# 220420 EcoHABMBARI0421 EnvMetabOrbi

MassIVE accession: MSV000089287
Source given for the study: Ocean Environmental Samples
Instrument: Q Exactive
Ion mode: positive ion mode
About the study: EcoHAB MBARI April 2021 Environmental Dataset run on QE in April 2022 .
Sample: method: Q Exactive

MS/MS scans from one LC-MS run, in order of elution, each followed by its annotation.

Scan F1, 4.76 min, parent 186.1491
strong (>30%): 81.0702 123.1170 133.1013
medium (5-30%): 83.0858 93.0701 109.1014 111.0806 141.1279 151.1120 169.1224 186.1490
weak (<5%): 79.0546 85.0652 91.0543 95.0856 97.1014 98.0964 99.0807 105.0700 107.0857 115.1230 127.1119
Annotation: The ion is C10H20NO2+.
Peaks:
81.0702: C6H9+
83.0858: C6H11+
93.0701: C7H9+ loss of C3H11NO2
107.0857: C8H11+ loss of C2H9NO2
109.1014: C8H13+ loss of C2H7NO2
111.0806: C7H11O+ loss of C3H9NO
123.1170: C9H15+ loss of CH5NO2
133.1013: C10H13+ loss of 2 H2O + NH3
141.1279: C9H17O+ loss of CH3NO
151.1120: C10H15O+ loss of H2O + NH3
169.1224: C10H17O2+ loss of NH3
186.1490: C10H20NO2+ (precursor)

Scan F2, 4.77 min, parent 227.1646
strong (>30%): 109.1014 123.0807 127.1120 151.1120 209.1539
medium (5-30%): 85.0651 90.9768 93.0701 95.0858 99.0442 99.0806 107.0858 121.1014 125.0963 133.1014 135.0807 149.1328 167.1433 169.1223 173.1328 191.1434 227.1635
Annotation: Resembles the [M+H]+ spectrum of 7-methylidene-10-oxo-4-propan-2-ylundec-5-enoic acid (C=C(C=CC(CCC(=O)O)C(C)C)CCC(C)=O, m/z 253.1798); the precursor differs by -C2H2. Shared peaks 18, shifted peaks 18. Ion C13H23O3+, neutral C13H22O3. Treat the relationship as a lead only.
Peaks:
85.0651: C5H9O+
93.0701: C7H9+
95.0858: C7H11+
99.0442: C5H7O2+
107.0858: C8H11+
109.1014: C8H13+
121.1014: C9H13+
123.0807: C8H11O+
127.1120: C8H15O+
133.1014: C10H13+ loss of C3H10O3
149.1328: C11H17+ loss of C2H6O3
151.1120: C10H15O+ loss of C3H8O2
167.1433: C11H19O+ loss of C2H4O2
169.1223: C10H17O2+ loss of C3H6O
173.1328: C13H17+ loss of 3 H2O
191.1434: C13H19O+ loss of 2 H2O
209.1539: C13H21O2+ loss of H2O
227.1635: C13H23O3+ (precursor)

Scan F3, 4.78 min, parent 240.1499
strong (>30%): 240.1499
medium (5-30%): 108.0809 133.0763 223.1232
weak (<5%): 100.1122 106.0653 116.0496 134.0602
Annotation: Putatively Ditolylguanidine (C15H17N3, [M+H]+): Cc1ccccc1NC(=N)Nc1ccccc1C. Compound class: Benzenoids / Benzene and substituted derivatives.
Peaks:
106.0653: C7H8N+ from *Nc1ccccc1C
108.0809: C7H10N+ from *Nc1ccccc1C
116.0496: C8H6N+
133.0763: C8H9N2+ from *C(=N)Nc1ccccc1C
223.1232: C15H15N2+ loss of NH3
240.1499: C15H18N3+ (precursor)

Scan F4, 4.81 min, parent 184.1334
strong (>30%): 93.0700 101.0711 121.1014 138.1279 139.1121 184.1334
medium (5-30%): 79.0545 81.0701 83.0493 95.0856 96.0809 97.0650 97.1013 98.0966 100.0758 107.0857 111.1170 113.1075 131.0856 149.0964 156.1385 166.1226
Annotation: The ion is C10H18NO2+.
Peaks:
79.0545: C6H7+
81.0701: C6H9+
83.0493: C5H7O+
93.0700: C7H9+ loss of C3H9NO2
95.0856: C7H11+ loss of C3H7NO2
96.0809: C6H10N+ loss of C4H8O2
97.0650: C6H9O+ loss of C4H9NO
97.1013: C7H13+ loss of C3H5NO2
98.0966: C6H12N+ loss of C4H6O2
100.0758: C5H10NO+ loss of C5H8O
107.0857: C8H11+ loss of C2H7NO2
111.1170: C8H15+ loss of C2H3NO2
121.1014: C9H13+ loss of CH5NO2
131.0856: C10H11+ loss of 2 H2O + NH3
138.1279: C9H16N+ loss of CH2O2
139.1121: C9H15O+ loss of CH3NO
149.0964: C10H13O+ loss of H2O + NH3
156.1385: C9H18NO+ loss of CO
166.1226: C10H16NO+ loss of H2O
184.1334: C10H18NO2+ (precursor)

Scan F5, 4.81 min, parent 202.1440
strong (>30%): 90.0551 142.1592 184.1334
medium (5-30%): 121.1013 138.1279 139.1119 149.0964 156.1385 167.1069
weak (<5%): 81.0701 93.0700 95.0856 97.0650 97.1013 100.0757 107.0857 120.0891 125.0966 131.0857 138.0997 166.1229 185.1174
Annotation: Ion C10H20NO3+, likely [M+H]+ of C10H19NO3; structure open.
Peaks:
90.0551: C3H8NO2+
121.1013: C9H13+ loss of CH7NO3
138.1279: C9H16N+ loss of CH2O2 + H2O
139.1119: C9H15O+ loss of CH5NO2
149.0964: C10H13O+ loss of 2 H2O + NH3
156.1385: C9H18NO+ loss of CH2O2
166.1229: C10H16NO+ loss of 2 H2O
167.1069: C10H15O2+ loss of H2O + NH3
184.1334: C10H18NO2+ loss of H2O

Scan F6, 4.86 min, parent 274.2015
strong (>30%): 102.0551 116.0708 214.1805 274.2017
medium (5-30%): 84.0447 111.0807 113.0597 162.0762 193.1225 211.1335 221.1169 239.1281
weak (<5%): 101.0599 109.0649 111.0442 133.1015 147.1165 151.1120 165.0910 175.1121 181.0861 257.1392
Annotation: Ion C14H28NO4+, likely [M+H]+ of C14H27NO4; structure open. Likely class: Carboxylic acids and derivatives.
Chance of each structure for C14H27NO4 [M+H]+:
3-[2-carboxyethyl(octyl)amino]propanoic acid, CCCCCCCCN(CCC(=O)O)CCC(=O)O: 0.36
3-[2-carboxyethyl(2-ethylhexyl)amino]propanoic acid, CCCCC(CC)CN(CCC(=O)O)CCC(=O)O: 0.18
none of these: 0.46
Peaks:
84.0447: C4H6NO+
101.0599: C5H9O2+
102.0551: C4H8NO2+
111.0807: C7H11O+
113.0597: C6H9O2+
116.0708: C5H10NO2+
162.0762: C6H12NO4+
193.1225: C12H17O2+ loss of C2H11NO2
211.1335: C12H19O3+ loss of C2H9NO
214.1805: C12H24NO2+ loss of C2H4O2
274.2017: C14H28NO4+ (precursor)

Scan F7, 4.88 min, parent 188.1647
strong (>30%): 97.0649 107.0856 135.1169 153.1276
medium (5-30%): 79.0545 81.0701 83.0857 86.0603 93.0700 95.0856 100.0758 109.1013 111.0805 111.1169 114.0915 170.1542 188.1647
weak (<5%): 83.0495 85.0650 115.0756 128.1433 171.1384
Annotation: The ion is C10H22NO2+.
Peaks:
79.0545: C6H7+
81.0701: C6H9+
83.0495: C5H7O+
83.0857: C6H11+
86.0603: C4H8NO+
93.0700: C7H9+ loss of C3H13NO2
95.0856: C7H11+ loss of C3H11NO2
97.0649: C6H9O+ loss of C4H13NO
100.0758: C5H10NO+ loss of C5H12O
107.0856: C8H11+ loss of C2H11NO2
109.1013: C8H13+ loss of C2H9NO2
111.0805: C7H11O+ loss of C3H11NO
111.1169: C8H15+ loss of C2H7NO2
114.0915: C6H12NO+ loss of C4H10O
135.1169: C10H15+ loss of 2 H2O + NH3
153.1276: C10H17O+ loss of H2O + NH3
170.1542: C10H20NO+ loss of H2O
188.1647: C10H22NO2+ (precursor)

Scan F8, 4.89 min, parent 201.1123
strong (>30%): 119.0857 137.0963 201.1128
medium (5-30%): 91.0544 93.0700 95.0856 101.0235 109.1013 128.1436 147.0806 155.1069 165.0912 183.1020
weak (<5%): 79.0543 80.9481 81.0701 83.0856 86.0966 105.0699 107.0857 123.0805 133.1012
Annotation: The ion is C10H17O4+.
Peaks:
91.0544: C7H7+
93.0700: C7H9+
95.0856: C7H11+
101.0235: C4H5O3+
109.1013: C8H13+ loss of C2H4O4
119.0857: C9H11+ loss of CH6O4
137.0963: C9H13O+ loss of CH2O2 + H2O
147.0806: C10H11O+ loss of 3 H2O
155.1069: C9H15O2+ loss of CH2O2
165.0912: C10H13O2+ loss of 2 H2O
183.1020: C10H15O3+ loss of H2O
201.1128: C10H17O4+ (precursor)

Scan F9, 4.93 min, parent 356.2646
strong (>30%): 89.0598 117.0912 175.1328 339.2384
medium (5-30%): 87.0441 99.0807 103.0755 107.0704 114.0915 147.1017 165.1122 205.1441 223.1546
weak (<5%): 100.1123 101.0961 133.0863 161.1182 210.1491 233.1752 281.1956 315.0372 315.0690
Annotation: Ion C16H38NO7+, likely [M+NH4]+ of C16H34O7; structure open. Likely class: Organooxygen compounds.
Chance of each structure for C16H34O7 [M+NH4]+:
CC(CO)OCC(C)OCC(C)OCC(C)OCCOCCO (in silico): 0.14
CC(O)COC(C)COC(C)COC(C)COCCOCCO: 0.11
OCCCOCCCOCCCOCCCOCCOCCO (in silico): 0.03
none of these: 0.72
Peaks:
87.0441: C4H7O2+
89.0598: C4H9O2+
99.0807: C6H11O+
101.0961: C6H13O+
103.0755: C5H11O2+
107.0704: C4H11O3+
117.0912: C6H13O2+
147.1017: C7H15O3+
161.1182: C8H17O3+
165.1122: C7H17O4+
175.1328: C9H19O3+
223.1546: C10H23O5+
339.2384: C16H35O7+ loss of NH3

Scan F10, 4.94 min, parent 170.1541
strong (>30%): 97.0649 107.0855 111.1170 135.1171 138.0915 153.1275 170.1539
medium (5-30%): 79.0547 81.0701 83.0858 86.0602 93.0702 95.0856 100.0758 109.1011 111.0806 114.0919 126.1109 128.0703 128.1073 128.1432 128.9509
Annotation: The ion is C10H20NO+. Possibly an in-source product of F7.
Peaks:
79.0547: C6H7+ loss of C4H13NO
81.0701: C6H9+ loss of C4H11NO
83.0858: C6H11+ loss of C4H9NO
86.0602: C4H8NO+ loss of C6H12
93.0702: C7H9+ loss of C3H11NO
95.0856: C7H11+ loss of C3H9NO
97.0649: C6H9O+ loss of C4H11N
100.0758: C5H10NO+ loss of C5H10
107.0855: C8H11+ loss of C2H9NO
109.1011: C8H13+ loss of C2H7NO
111.0806: C7H11O+ loss of C3H9N
111.1170: C8H15+ loss of C2H5NO
114.0919: C6H12NO+ loss of C4H8
128.1073: C7H14NO+ loss of C3H6
128.1432: C8H18N+ loss of C2H2O
135.1171: C10H15+ loss of H2O + NH3
153.1275: C10H17O+ loss of NH3
170.1539: C10H20NO+ (precursor)

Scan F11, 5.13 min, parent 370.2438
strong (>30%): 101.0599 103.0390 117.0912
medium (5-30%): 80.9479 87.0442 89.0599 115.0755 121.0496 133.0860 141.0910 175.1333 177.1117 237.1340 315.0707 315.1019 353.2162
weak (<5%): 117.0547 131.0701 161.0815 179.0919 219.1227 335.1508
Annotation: Ion C16H36NO8+, likely [M+NH4]+ of C16H32O8; structure open.
Peaks:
87.0442: C4H7O2+
89.0599: C4H9O2+
101.0599: C5H9O2+
103.0390: C4H7O3+
115.0755: C6H11O2+
117.0912: C6H13O2+
121.0496: C4H9O4+
131.0701: C6H11O3+
133.0860: C6H13O3+
141.0910: C8H13O2+
161.0815: C7H13O4+
175.1333: C9H19O3+
177.1117: C8H17O4+
237.1340: C10H21O6+

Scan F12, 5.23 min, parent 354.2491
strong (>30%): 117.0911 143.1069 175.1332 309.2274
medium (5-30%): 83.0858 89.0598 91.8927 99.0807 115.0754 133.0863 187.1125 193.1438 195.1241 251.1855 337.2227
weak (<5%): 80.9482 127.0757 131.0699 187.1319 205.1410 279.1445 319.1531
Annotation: Best ion formula, uncertain: C16H36NO7+.
Chance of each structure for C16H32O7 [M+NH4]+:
CCCCCC(=O)OCCOCCOCCOCCOCCO: 0.12
none of these: 0.88
Peaks:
83.0858: C6H11+
89.0598: C4H9O2+
99.0807: C6H11O+
115.0754: C6H11O2+
117.0911: C6H13O2+
127.0757: C7H11O2+
131.0699: C6H11O3+
133.0863: C6H13O3+
143.1069: C8H15O2+
175.1332: C9H19O3+
187.1125: C13H15O+
193.1438: C9H21O4+
251.1855: C12H27O5+
309.2274: C15H33O6+ loss of CH3NO
337.2227: C16H33O7+ loss of NH3

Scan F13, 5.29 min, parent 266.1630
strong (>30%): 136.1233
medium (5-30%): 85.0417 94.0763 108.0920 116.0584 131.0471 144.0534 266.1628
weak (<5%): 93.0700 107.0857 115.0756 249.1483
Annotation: Unknown.

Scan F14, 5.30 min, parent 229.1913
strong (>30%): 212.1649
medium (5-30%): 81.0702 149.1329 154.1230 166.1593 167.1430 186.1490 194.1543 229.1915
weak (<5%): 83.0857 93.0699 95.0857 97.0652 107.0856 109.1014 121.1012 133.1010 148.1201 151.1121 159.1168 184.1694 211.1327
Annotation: The ion is C12H25N2O2+.
Chance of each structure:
Dodecanediamide, NC(=O)CCCCCCCCCCC(N)=O as [M+H]+: 0.44
2,9-dimethyldecanediamide, CC(CCCCCCC(C)C(N)=O)C(N)=O as [M+H]+: 0.06
azacyclotridecane-2,13-dione, O=C1CCCCCCCCCCC(=O)N1 as [M+NH4]+: 0.04
none of these: 0.46
Peaks:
81.0702: C6H9+
93.0699: C7H9+
107.0856: C8H11+
109.1014: C8H13+
149.1329: C11H17+ loss of CH8N2O2
154.1230: C9H16NO+ loss of C3H9NO
166.1593: C11H20N+ loss of CH5NO2
167.1430: C11H19O+ loss of CH6N2O
184.1694: C11H22NO+ loss of CH3NO
186.1490: C10H20NO2+ loss of C2H5N
194.1543: C12H20NO+ loss of H2O + NH3
212.1649: C12H22NO2+ loss of NH3
229.1915: C12H25N2O2+ (precursor)

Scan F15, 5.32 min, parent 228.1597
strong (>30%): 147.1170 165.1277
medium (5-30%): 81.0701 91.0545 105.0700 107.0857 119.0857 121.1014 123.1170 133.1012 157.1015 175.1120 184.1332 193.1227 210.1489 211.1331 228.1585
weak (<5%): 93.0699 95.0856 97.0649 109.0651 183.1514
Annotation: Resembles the [M+H]+ spectrum of a known compound (NC(CCCCCC(=O)O)CCCCC(=O)O, m/z 246.1700); the precursor differs by -H2O. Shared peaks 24, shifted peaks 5. That gives C12H22NO3+. Likely change: water lost: an anhydro form, or an in-source dehydration ion of the same compound. The formula is firmer than the structure.
Peaks:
81.0701: C6H9+
91.0545: C7H7+
93.0699: C7H9+
95.0856: C7H11+
97.0649: C6H9O+
105.0700: C8H9+
107.0857: C8H11+
109.0651: C7H9O+
119.0857: C9H11+
121.1014: C9H13+
123.1170: C9H15+
133.1012: C10H13+ loss of C2H9NO3
147.1170: C11H15+ loss of CH7NO3
157.1015: C12H13+ loss of H9NO3
165.1277: C11H17O+ loss of CH5NO2
175.1120: C12H15O+ loss of 2 H2O + NH3
193.1227: C12H17O2+ loss of H2O + NH3
211.1331: C12H19O3+ loss of NH3
228.1585: C12H22NO3+ (precursor)

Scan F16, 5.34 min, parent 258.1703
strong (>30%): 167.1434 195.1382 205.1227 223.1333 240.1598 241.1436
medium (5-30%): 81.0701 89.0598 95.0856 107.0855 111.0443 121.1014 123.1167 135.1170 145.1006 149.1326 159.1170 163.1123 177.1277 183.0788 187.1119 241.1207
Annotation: The ion is C13H24NO4+.
Peaks:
81.0701: C6H9+
89.0598: C4H9O2+
95.0856: C7H11+
107.0855: C8H11+
111.0443: C6H7O2+
121.1014: C9H13+
123.1167: C9H15+
135.1170: C10H15+
145.1006: C11H13+
149.1326: C11H17+
159.1170: C12H15+ loss of CH9NO4
163.1123: C11H15O+ loss of C2H9NO3
167.1434: C11H19O+ loss of C2H5NO3
177.1277: C12H17O+ loss of CH7NO3
187.1119: C13H15O+ loss of H9NO3
195.1382: C12H19O2+ loss of CH5NO2
205.1227: C13H17O2+ loss of 2 H2O + NH3
223.1333: C13H19O3+ loss of H2O + NH3
240.1598: C13H22NO3+ loss of H2O
241.1436: C13H21O4+ loss of NH3

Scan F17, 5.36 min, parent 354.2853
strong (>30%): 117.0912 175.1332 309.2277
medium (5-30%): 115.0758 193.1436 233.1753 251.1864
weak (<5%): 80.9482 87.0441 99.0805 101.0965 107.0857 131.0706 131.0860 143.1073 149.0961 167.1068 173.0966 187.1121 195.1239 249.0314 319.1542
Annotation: Ion C17H40NO6+, likely [M+NH4]+ of C17H36O6; structure open. Likely class: Organooxygen compounds.
Chance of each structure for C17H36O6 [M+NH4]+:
CCOCC(C)OCC(C)OCC(C)OCC(C)OCC(C)O: 0.43
CCOC(C)COC(C)COC(C)COC(C)COC(C)CO: 0.11
CCOCCCOCCCOCCCOCCCOCCCO (in silico): 0.03
none of these: 0.43
Peaks:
99.0805: C6H11O+
115.0758: C6H11O2+
117.0912: C6H13O2+
175.1332: C9H19O3+
193.1436: C9H21O4+
251.1864: C12H27O5+
309.2277: C15H33O6+ loss of C2H7N

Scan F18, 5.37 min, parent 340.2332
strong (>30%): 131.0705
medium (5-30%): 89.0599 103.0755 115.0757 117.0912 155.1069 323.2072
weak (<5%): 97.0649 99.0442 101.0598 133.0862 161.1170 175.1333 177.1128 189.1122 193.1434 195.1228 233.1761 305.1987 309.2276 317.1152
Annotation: Ion C15H34NO7+, likely [M+NH4]+ of C15H30O7; structure open.
Chance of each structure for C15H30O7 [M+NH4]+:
CC(O)COC(C)COC(C)COC(C)COC(C)C(=O)O (in silico): 0.16
none of these: 0.84
Peaks:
89.0599: C4H9O2+
103.0755: C5H11O2+
115.0757: C6H11O2+
117.0912: C6H13O2+
131.0705: C6H11O3+
155.1069: C9H15O2+
175.1333: C9H19O3+
177.1128: C8H17O4+
323.2072: C15H31O7+ loss of NH3

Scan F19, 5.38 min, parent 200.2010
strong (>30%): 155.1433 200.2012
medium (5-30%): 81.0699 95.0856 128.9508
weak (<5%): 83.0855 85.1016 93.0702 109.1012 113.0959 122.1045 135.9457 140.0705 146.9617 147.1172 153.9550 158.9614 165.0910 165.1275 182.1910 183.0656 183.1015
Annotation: The ion is C12H26NO+.
Peaks:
81.0699: C6H9+
95.0856: C7H11+
155.1433: C10H19O+ loss of C2H7N
200.2012: C12H26NO+ (precursor)

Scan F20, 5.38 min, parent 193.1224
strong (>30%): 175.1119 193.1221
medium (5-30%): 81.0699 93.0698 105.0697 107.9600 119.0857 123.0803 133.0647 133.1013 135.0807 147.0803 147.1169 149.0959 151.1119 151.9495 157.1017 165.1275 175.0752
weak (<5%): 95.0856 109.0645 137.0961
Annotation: The ion is C12H17O2+. Possibly an in-source product of F15.
Peaks:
81.0699: C6H9+
93.0698: C7H9+
95.0856: C7H11+ loss of C5H6O2
105.0697: C8H9+ loss of C4H8O2
109.0645: C7H9O+ loss of C5H8O
119.0857: C9H11+ loss of C3H6O2
123.0803: C8H11O+ loss of C4H6O
133.0647: C9H9O+ loss of C3H8O
133.1013: C10H13+ loss of C2H4O2
135.0807: C9H11O+ loss of C3H6O
137.0961: C9H13O+ loss of C3H4O
147.0803: C10H11O+ loss of C2H6O
147.1169: C11H15+ loss of CH2O2
149.0959: C10H13O+ loss of C2H4O
151.1119: C10H15O+ loss of C2H2O
157.1017: C12H13+ loss of 2 H2O
165.1275: C11H17O+ loss of CO
175.1119: C12H15O+ loss of H2O
193.1221: C12H17O2+ (precursor)

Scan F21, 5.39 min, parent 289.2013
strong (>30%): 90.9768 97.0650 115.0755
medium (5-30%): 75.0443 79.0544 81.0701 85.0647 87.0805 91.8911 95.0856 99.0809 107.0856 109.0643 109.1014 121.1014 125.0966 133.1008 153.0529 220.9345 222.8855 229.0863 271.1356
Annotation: The ion is C15H29O5+.
Peaks:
75.0443: C3H7O2+
79.0544: C6H7+
81.0701: C6H9+
85.0647: C5H9O+
87.0805: C5H11O+
95.0856: C7H11+
97.0650: C6H9O+
99.0809: C6H11O+
107.0856: C8H11+
109.0643: C7H9O+
109.1014: C8H13+
115.0755: C6H11O2+
121.1014: C9H13+
125.0966: C8H13O+
133.1008: C10H13+

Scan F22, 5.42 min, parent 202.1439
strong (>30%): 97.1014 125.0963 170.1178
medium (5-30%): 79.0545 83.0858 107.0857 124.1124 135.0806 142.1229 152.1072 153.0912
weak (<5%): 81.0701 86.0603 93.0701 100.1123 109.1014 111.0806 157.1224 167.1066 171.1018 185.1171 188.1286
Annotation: The ion is C10H20NO3+.
Peaks:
79.0545: C6H7+
83.0858: C6H11+
93.0701: C7H9+
97.1014: C7H13+
107.0857: C8H11+ loss of C2H9NO3
124.1124: C8H14N+ loss of C2H6O3
125.0963: C8H13O+ loss of C2H7NO2
135.0806: C9H11O+ loss of CH9NO2
142.1229: C8H16NO+ loss of C2H4O2
152.1072: C9H14NO+ loss of CH6O2
153.0912: C9H13O2+ loss of CH7NO
170.1178: C9H16NO2+ loss of CH4O

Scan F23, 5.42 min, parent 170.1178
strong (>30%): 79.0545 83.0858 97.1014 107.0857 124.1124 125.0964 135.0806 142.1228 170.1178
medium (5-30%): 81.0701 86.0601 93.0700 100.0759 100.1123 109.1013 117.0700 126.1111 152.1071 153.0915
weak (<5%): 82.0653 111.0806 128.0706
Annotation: The ion is C9H16NO2+. Possibly formed in the source. Possibly an in-source product of F22.
Peaks:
79.0545: C6H7+ loss of C3H9NO2
81.0701: C6H9+ loss of C3H7NO2
82.0653: C5H8N+ loss of C4H8O2
83.0858: C6H11+ loss of C3H5NO2
86.0601: C4H8NO+ loss of C5H8O
93.0700: C7H9+ loss of C2H7NO2
97.1014: C7H13+ loss of C2H3NO2
100.0759: C5H10NO+ loss of C4H6O
100.1123: C6H14N+ loss of C3H2O2
107.0857: C8H11+ loss of CH5NO2
109.1013: C8H13+ loss of CH3NO2
111.0806: C7H11O+ loss of C2H5NO
117.0700: C9H9+ loss of 2 H2O + NH3
124.1124: C8H14N+ loss of CH2O2
125.0964: C8H13O+ loss of CH3NO
128.0706: C6H10NO2+ loss of C3H6
135.0806: C9H11O+ loss of H2O + NH3
142.1228: C8H16NO+ loss of CO
152.1071: C9H14NO+ loss of H2O
153.0915: C9H13O2+ loss of NH3
170.1178: C9H16NO2+ (precursor)

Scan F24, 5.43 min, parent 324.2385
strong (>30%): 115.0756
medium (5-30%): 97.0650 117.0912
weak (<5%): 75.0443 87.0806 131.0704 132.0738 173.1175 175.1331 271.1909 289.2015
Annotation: Ion C15H34NO6+, likely [M+NH4]+ of C15H30O6; structure open.
Peaks:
97.0650: C6H9O+
115.0756: C6H11O2+
117.0912: C6H13O2+

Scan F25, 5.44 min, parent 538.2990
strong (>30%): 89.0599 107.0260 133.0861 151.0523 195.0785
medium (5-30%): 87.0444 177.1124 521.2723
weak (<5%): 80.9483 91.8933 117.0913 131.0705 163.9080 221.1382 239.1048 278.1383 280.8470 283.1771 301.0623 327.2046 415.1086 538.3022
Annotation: Ion C22H49ClNO11+, likely [M+NH4]+ of C22H45ClO11; structure open. Likely class: Organooxygen compounds.
Chance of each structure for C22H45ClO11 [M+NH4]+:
OCCOCCOCCOCCOCCOCCOCCOCCOCCOCCOCCCl: 0.46
none of these: 0.54
Peaks:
87.0444: C4H7O2+
89.0599: C4H9O2+
107.0260: C4H8ClO+
133.0861: C6H13O3+
151.0523: C6H12ClO2+
177.1124: C8H17O4+
195.0785: C8H16ClO3+
239.1048: C10H20ClO4+
521.2723: C22H46ClO11+ loss of NH3
538.3022: C22H49ClNO11+ (precursor)
